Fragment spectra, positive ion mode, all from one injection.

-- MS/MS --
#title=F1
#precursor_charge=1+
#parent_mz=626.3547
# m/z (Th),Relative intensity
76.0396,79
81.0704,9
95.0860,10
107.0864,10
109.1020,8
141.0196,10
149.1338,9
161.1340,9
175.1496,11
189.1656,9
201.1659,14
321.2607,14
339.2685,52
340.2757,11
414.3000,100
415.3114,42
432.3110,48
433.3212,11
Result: Ion C32H52NO11+, likely [M+H]+ of C32H51NO11; structure open. tR 232 s.
Peak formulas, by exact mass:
433.3212 = C26H43NO4+•
432.3110 = C26H42NO4+
414.3000 = C26H40NO3+
340.2757 = C24H36O+•
339.2685 = C24H35O+
109.1020 = C8H13+
107.0864 = C8H11+
95.0860 = C7H11+
81.0704 = C6H9+
76.0396 = C2H6NO2+
Possible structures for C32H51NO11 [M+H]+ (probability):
Glycochenodeoxycholic acid 3-glucuronide, CC(CCC(=O)NCC(=O)O)C1CCC2C3C(O)CC4CC(OC5OC(C(=O)O)C(O)C(O)C5O)CCC4(C)C3CCC12C, p=17%
CC(CCC(=O)NCC(=O)O)C1CCC2C3CCC4CC(OC5OC(C(=O)O)C(O)C(O)C5O)CCC4(C)C3CC(O)C12C (in silico), p=12%
none of these, p=71%

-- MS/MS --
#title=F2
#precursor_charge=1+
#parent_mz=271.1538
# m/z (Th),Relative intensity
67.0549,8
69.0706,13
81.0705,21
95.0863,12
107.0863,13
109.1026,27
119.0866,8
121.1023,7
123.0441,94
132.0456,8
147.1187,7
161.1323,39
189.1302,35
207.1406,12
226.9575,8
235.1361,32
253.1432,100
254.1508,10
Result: Ion C14H23O5+, likely [M+H]+ of C14H22O5; structure open. tR 202 s.
Peak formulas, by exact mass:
253.1432 = C14H21O4+
161.1323 = C12H17+
123.0441 = C7H7O2+
121.1023 = C9H13+
119.0866 = C9H11+
107.0863 = C8H11+
95.0863 = C7H11+
81.0705 = C6H9+
69.0706 = C5H9+
67.0549 = C5H7+

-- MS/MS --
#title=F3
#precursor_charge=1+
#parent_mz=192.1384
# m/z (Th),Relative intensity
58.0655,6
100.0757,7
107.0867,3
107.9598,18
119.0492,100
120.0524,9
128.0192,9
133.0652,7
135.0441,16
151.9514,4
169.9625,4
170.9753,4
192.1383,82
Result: Composition C12H18NO+; not identified further. tR 226 s.
Peak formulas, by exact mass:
192.1383 = C12H18NO+ (precursor)
133.0652 = C9H9O+
119.0492 = C8H7O+
100.0757 = C5H10NO+
58.0655 = C3H8N+

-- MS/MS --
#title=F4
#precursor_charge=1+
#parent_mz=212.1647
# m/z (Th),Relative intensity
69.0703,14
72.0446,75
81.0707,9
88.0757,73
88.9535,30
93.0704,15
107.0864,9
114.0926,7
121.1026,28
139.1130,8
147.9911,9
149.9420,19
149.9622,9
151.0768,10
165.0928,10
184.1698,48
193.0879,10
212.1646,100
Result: Composition C12H22NO2+; not identified further. tR 236 s.
Peak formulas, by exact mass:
212.1646 = C12H22NO2+ (precursor)
184.1698 = C11H22NO+
107.0864 = C8H11+
93.0704 = C7H9+
88.0757 = C4H10NO+
81.0707 = C6H9+
72.0446 = C3H6NO+
69.0703 = C5H9+

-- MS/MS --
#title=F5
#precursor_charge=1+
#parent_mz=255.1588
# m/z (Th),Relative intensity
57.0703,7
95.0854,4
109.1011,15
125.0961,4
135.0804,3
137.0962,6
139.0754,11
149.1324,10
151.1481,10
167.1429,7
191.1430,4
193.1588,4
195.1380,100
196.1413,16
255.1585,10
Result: Ion C14H23O4+, likely [M+H]+ of C14H22O4; structure open. tR 243 s.
Peak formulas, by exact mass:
255.1585 = C14H23O4+ (precursor)
195.1380 = C12H19O2+
167.1429 = C11H19O+
151.1481 = C11H19+
149.1324 = C11H17+
139.0754 = C8H11O2+
137.0962 = C9H13O+
109.1011 = C8H13+
57.0703 = C4H9+

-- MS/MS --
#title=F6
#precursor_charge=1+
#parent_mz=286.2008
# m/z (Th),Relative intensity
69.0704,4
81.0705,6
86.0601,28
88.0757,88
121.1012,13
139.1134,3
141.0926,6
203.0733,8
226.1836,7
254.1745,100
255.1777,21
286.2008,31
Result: Composition C15H28NO4+; not identified further. tR 231 s.
Peak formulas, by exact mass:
286.2008 = C15H28NO4+ (precursor)
254.1745 = C14H24NO3+
121.1012 = C9H13+
88.0757 = C4H10NO+
86.0601 = C4H8NO+
81.0705 = C6H9+

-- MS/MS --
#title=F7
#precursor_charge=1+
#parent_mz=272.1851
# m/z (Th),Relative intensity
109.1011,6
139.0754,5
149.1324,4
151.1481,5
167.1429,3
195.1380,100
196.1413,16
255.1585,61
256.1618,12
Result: Ion C14H26NO4+, likely [M+NH4]+ of C14H22O4; structure open. tR 244 s.
Peak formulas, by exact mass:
255.1585 = C14H23O4+
195.1380 = C12H19O2+
151.1481 = C11H19+
149.1324 = C11H17+
139.0754 = C8H11O2+
109.1011 = C8H13+
Possible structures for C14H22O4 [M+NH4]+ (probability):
CCC1(C(C)C)OC(=O)C(=C(C)OC(C)=O)C1C, p=17%
CC(C)(C)CC(C)(C)C1=CC(=O)OC1CC(=O)O, p=6%
CCC1(CC)OC(=O)C(=C(C)OC(C)=O)C1(C)C, p=5%
none of these, p=72%

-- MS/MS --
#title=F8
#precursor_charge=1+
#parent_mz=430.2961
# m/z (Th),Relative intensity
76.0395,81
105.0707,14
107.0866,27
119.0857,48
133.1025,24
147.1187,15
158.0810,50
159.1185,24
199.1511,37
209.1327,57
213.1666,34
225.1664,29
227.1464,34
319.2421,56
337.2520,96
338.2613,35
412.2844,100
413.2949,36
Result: Composition C26H40NO4+; not identified further. tR 229 s.
Peak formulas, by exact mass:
413.2949 = C26H39NO3+•
412.2844 = C26H38NO3+
338.2613 = C24H34O+•
337.2520 = C24H33O+
319.2421 = C24H31+
209.1327 = C16H17+
158.0810 = C7H12NO3+
119.0857 = C9H11+
107.0866 = C8H11+
105.0707 = C8H9+
76.0395 = C2H6NO2+

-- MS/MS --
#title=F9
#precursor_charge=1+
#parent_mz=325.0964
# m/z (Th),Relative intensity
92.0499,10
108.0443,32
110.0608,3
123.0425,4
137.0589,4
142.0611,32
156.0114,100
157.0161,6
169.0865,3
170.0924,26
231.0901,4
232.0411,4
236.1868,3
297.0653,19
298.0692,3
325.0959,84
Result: Ion C13H17N4O4S+, likely [M+H]+ of C13H16N4O4S; structure open. tR 204 s.
Peak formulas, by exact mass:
325.0959 = C13H17N4O4S+ (precursor)
297.0653 = C11H13N4O4S+
170.0924 = C7H12N3O2+
156.0114 = C6H6NO2S+
142.0611 = C5H8N3O2+
108.0443 = C6H6NO+
92.0499 = C6H6N+
Possible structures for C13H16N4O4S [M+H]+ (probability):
CCOc1nc(NS(=O)(=O)c2ccc(N)cc2)cc(OC)n1 (in silico), p=9%
CCOc1cc(NS(=O)(=O)c2ccc(N)cc2)nc(OC)n1 (in silico), p=5%
CCOc1cc(OC)nc(NS(=O)(=O)c2ccc(N)cc2)n1 (in silico), p=3%
none of these, p=83%

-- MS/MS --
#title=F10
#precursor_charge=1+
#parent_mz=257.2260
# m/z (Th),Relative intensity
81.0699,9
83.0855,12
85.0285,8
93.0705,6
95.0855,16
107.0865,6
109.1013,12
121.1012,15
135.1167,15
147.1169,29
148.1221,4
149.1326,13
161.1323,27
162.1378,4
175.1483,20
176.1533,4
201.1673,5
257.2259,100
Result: Composition C19H29+; not identified further. tR 229 s.
Peak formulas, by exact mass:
257.2259 = C19H29+ (precursor)
175.1483 = C13H19+
161.1323 = C12H17+
149.1326 = C11H17+
147.1169 = C11H15+
135.1167 = C10H15+
121.1012 = C9H13+
109.1013 = C8H13+
107.0865 = C8H11+
95.0855 = C7H11+
93.0705 = C7H9+
83.0855 = C6H11+
81.0699 = C6H9+
Possible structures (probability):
Androstane-3,17-diol, CC12CCC3C(CCC4CC(O)CCC43C)C1CCC2O as [M+H-2H2O]+, p=15%
CC12CCCC1C1CC=C3CC(O)CCC3(C)C1CC2 as [M+H-H2O]+, p=9%
CC12CCCC=C1CCC1C2CCC2(C)C(O)CCC12 as [M+H-H2O]+, p=9%
none of these, p=67%

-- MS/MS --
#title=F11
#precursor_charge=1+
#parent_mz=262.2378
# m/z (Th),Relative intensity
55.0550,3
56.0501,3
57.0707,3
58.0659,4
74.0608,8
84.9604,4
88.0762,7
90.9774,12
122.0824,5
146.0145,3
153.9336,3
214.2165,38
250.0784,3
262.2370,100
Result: Composition C14H32NO3+; not identified further. tR 213 s.
Peak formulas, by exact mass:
262.2370 = C14H32NO3+ (precursor)
214.2165 = C13H28NO+
88.0762 = C4H10NO+
74.0608 = C3H8NO+
58.0659 = C3H8N+
57.0707 = C4H9+
56.0501 = C3H6N+
55.0550 = C4H7+
Possible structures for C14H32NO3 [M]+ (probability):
CCCCCCCCCC[N+](O)(CCO)CCO (in silico), p=15%
none of these, p=85%

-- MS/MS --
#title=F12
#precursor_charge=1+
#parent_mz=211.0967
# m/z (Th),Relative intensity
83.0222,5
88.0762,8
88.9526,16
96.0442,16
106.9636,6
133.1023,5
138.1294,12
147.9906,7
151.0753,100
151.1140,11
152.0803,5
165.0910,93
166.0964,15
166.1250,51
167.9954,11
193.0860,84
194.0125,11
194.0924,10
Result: Ion C11H15O4+, likely [M+H]+ of C11H14O4; structure open. tR 203 s.
Peak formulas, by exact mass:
194.0924 = C11H14O3+•
193.0860 = C11H13O3+
165.0910 = C10H13O2+
151.0753 = C9H11O2+
133.1023 = C10H13+
Possible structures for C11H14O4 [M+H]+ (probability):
3-(3,5-dimethoxyphenyl)propanoic acid, COc1cc(CCC(=O)O)cc(OC)c1, p=41%
none of these, p=59%

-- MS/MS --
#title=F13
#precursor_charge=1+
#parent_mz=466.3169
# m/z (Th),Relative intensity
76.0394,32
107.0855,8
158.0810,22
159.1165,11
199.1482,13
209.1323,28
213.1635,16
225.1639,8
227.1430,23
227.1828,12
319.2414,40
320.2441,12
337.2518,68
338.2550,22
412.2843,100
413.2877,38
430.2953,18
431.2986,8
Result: [M+H]+ of glycocholic acid (C26H43NO6); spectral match. CC(CCC(=O)NCC(=O)O)C1CCC2C3C(O)CC4CC(O)CCC4(C)C3CC(O)C12C. tR 232 s.
Peak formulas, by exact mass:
430.2953 = C26H40NO4+
412.2843 = C26H38NO3+
337.2518 = C24H33O+
319.2414 = C24H31+
227.1430 = C16H19O+
225.1639 = C17H21+
213.1635 = C16H21+
209.1323 = C16H17+
199.1482 = C15H19+
159.1165 = C12H15+
158.0810 = C7H12NO3+ (piece *C(C)CCC(=O)NCC(=O)O)
107.0855 = C8H11+
76.0394 = C2H6NO2+

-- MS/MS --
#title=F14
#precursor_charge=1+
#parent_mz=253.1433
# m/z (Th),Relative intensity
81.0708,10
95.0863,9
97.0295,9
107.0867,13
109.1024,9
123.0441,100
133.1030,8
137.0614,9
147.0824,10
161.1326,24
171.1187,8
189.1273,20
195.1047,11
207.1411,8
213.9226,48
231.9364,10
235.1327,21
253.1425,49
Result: Composition C14H21O4+; not identified further. This ion alone may not settle the call. tR 202 s.
Peak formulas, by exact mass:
253.1425 = C14H21O4+ (precursor)
235.1327 = C14H19O3+
189.1273 = C13H17O+
161.1326 = C12H17+
123.0441 = C7H7O2+
97.0295 = C5H5O2+
95.0863 = C7H11+
81.0708 = C6H9+

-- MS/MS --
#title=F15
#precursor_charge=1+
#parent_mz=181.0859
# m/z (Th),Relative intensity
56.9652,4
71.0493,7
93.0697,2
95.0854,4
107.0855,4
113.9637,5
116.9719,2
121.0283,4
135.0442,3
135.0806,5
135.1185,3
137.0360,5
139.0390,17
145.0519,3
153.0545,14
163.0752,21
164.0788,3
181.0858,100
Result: Composition C10H13O3+; not identified further. tR 224 s.
Peak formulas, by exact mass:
181.0858 = C10H13O3+ (precursor)
163.0752 = C10H11O2+
153.0545 = C8H9O3+
139.0390 = C7H7O3+
135.0806 = C9H11O+
135.0442 = C8H7O2+
121.0283 = C7H5O2+
107.0855 = C8H11+
95.0854 = C7H11+
93.0697 = C7H9+
71.0493 = C4H7O+

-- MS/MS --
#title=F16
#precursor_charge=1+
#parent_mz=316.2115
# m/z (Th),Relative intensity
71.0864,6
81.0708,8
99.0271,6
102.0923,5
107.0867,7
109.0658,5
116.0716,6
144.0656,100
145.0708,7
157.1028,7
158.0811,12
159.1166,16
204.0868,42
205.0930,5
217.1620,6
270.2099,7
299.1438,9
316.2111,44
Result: Ion C16H30NO5+, likely [M+H]+ of C16H29NO5; structure open. tR 203 s.
Peak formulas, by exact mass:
316.2111 = C16H30NO5+ (precursor)
204.0868 = C8H14NO5+
159.1166 = C12H15+
158.0811 = C7H12NO3+
144.0656 = C6H10NO3+
116.0716 = C5H10NO2+
109.0658 = C7H9O+
102.0923 = C5H12NO+
81.0708 = C6H9+
71.0864 = C5H11+

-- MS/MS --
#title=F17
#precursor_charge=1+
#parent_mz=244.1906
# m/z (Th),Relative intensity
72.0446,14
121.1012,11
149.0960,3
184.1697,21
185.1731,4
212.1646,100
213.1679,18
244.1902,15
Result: Ion C13H26NO3+, likely [M+H]+ of C13H25NO3; structure open. tR 235 s.
Peak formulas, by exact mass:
244.1902 = C13H26NO3+ (precursor)
212.1646 = C12H22NO2+
184.1697 = C11H22NO+
121.1012 = C9H13+
72.0446 = C3H6NO+
Possible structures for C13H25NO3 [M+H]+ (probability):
methyl 10-(dimethylamino)-10-oxodecanoate, COC(=O)CCCCCCCCC(=O)N(C)C, p=24%
CN(C)C(=O)CCCCCCCCCC(=O)O (in silico), p=3%
none of these, p=73%

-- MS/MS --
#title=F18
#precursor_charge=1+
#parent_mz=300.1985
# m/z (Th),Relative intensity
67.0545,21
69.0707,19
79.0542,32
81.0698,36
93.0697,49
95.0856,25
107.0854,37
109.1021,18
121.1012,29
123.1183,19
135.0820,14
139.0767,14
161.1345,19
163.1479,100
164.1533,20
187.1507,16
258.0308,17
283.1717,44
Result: Composition C16H30NO2S+; not identified further. tR 240 s.
Peak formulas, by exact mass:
283.1717 = C16H27O2S+
187.1507 = C11H23S+
163.1479 = C12H19+
121.1012 = C9H13+
109.1021 = C8H13+
107.0854 = C8H11+
95.0856 = C7H11+
93.0697 = C7H9+
81.0698 = C6H9+
79.0542 = C6H7+
69.0707 = C5H9+
67.0545 = C5H7+

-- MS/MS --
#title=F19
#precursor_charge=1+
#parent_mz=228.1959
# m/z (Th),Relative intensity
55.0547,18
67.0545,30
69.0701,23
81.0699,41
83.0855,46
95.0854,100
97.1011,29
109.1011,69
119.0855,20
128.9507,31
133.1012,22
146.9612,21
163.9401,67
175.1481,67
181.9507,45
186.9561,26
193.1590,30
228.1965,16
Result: Composition C13H26NO2+; not identified further. tR 241 s.
Peak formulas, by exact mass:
228.1965 = C13H26NO2+ (precursor)
193.1590 = C13H21O+
175.1481 = C13H19+
133.1012 = C10H13+
119.0855 = C9H11+
109.1011 = C8H13+
97.1011 = C7H13+
95.0854 = C7H11+
83.0855 = C6H11+
81.0699 = C6H9+
69.0701 = C5H9+
67.0545 = C5H7+
55.0547 = C4H7+

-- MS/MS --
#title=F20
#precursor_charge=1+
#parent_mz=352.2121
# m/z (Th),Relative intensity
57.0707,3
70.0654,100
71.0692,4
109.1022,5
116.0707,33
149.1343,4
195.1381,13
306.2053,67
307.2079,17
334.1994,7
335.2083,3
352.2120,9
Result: Ion C19H30NO5+, likely [M+H]+ of C19H29NO5; structure open. tR 234 s.
Peak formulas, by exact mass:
352.2120 = C19H30NO5+ (precursor)
334.1994 = C19H28NO4+
306.2053 = C18H28NO3+
195.1381 = C12H19O2+
116.0707 = C5H10NO2+
109.1022 = C8H13+
70.0654 = C4H8N+

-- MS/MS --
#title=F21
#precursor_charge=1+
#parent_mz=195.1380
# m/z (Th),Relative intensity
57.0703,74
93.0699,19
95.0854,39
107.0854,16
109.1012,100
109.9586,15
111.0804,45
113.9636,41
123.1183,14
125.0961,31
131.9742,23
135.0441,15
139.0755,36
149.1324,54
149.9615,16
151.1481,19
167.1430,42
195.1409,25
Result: Composition C12H19O2+; not identified further. tR 243 s.
Peak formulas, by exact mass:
167.1430 = C11H19O+
151.1481 = C11H19+
149.1324 = C11H17+
139.0755 = C8H11O2+
125.0961 = C8H13O+
111.0804 = C7H11O+
109.1012 = C8H13+
107.0854 = C8H11+
95.0854 = C7H11+
93.0699 = C7H9+
57.0703 = C4H9+

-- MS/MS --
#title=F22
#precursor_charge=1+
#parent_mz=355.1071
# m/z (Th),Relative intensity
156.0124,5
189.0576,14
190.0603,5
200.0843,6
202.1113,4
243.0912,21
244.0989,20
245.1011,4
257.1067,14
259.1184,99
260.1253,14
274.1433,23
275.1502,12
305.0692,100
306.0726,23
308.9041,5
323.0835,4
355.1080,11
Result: Ion C14H19N4O5S+, likely [M+H]+ of C14H18N4O5S; structure open. tR 206 s.
Peak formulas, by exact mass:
355.1080 = C14H19N4O5S+ (precursor)
305.0692 = C13H13N4O3S+
275.1502 = C14H19N4O2+
274.1433 = C14H18N4O2+•
259.1184 = C13H15N4O2+
257.1067 = C10H17N4O2S+
243.0912 = C9H15N4O2S+
200.0843 = C8H14N3OS+
189.0576 = C8H13O3S+
156.0124 = C6H6NO2S+

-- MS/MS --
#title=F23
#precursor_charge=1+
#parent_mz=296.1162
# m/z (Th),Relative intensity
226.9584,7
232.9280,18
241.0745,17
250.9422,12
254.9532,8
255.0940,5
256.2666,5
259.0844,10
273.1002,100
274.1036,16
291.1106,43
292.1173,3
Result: Unknown. tR 233 s.

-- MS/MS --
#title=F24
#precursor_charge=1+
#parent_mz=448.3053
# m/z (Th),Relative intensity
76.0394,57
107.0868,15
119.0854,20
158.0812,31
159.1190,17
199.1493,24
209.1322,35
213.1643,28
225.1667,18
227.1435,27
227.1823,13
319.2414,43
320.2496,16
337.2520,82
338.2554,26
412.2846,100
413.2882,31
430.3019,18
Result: Level 2: glycocholic acid | C26H43NO6 | [M+H-H2O]+ | C12CC(O)CCC1(C)C1CC(O)C3(C)C(C(C)CCC(=O)NCC(=O)O)CCC3C1C(O)C2. tR 230 s.
Peak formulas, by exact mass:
412.2846 = C26H38NO3+
337.2520 = C24H33O+
319.2414 = C24H31+
227.1435 = C16H19O+
213.1643 = C16H21+
209.1322 = C16H17+
199.1493 = C15H19+
158.0812 = C7H12NO3+ (piece *C(C)CCC(=O)NCC(=O)O)
119.0854 = C9H11+
76.0394 = C2H6NO2+

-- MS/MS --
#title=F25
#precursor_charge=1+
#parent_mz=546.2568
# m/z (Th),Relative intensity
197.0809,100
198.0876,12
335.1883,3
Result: Unknown. tR 203 s.

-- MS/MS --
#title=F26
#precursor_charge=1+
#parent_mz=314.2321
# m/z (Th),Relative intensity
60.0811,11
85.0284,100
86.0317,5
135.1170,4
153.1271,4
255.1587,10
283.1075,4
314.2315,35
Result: [M+H]+ of CAR 10:1, C17H31NO4 (rule-based lipid annotation). tR 210 s.
Peak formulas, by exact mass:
314.2315 = C17H32NO4+ (precursor)
255.1587 = C14H23O4+
135.1170 = C10H15+
85.0284 = C4H5O2+
60.0811 = C3H10N+

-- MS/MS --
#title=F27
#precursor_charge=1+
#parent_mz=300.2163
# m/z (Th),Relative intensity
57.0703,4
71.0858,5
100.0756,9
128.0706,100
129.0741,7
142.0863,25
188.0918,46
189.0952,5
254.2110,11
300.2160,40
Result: Ion C16H30NO4+, likely [M+H]+ of C16H29NO4; structure open. tR 213 s.
Peak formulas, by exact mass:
300.2160 = C16H30NO4+ (precursor)
254.2110 = C15H28NO2+
188.0918 = C8H14NO4+
142.0863 = C7H12NO2+
128.0706 = C6H10NO2+
100.0756 = C5H10NO+
71.0858 = C5H11+
Possible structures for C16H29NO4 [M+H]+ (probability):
4-(2-ethylhexoxy)-4-oxo-2-pyrrolidin-1-ylbutanoic acid, CCCCC(CC)COC(=O)CC(C(=O)O)N1CCCC1, p=22%
CCCCC(CC)COC(=O)CCN1CCCC1C(=O)O (in silico), p=8%
none of these, p=70%

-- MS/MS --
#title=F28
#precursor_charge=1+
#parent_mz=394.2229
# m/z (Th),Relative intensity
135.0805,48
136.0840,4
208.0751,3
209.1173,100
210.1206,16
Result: C21H28O6, [M+NH4]+: Bisphenol A bis(2,3-dihydroxypropyl) ether or an isomer (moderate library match). CC(C)(c1ccc(OCC(O)CO)cc1)c1ccc(OCC(O)CO)cc1. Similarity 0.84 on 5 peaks. tR 200 s.
Peak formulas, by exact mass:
209.1173 = C12H17O3+
135.0805 = C9H11O+

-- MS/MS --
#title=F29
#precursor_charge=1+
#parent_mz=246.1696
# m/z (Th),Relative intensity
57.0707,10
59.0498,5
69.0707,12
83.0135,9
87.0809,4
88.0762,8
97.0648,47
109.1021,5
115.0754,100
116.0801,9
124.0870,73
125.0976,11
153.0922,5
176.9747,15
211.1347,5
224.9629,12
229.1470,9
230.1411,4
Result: Composition C12H24NO4+; not identified further. tR 232 s.
Peak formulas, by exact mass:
115.0754 = C6H11O2+
109.1021 = C8H13+
97.0648 = C6H9O+
87.0809 = C5H11O+
83.0135 = C4H3O2+
69.0707 = C5H9+
59.0498 = C3H7O+
57.0707 = C4H9+

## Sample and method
Organism or sample type: Homo sapiens
Instrument: Q Exactive
Preparation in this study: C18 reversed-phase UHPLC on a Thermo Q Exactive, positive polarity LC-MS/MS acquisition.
Method: C18 RP-UHPLC, positive mode, Q Exactive
Material: blood plasma
Dataset: ONR HumanStudy
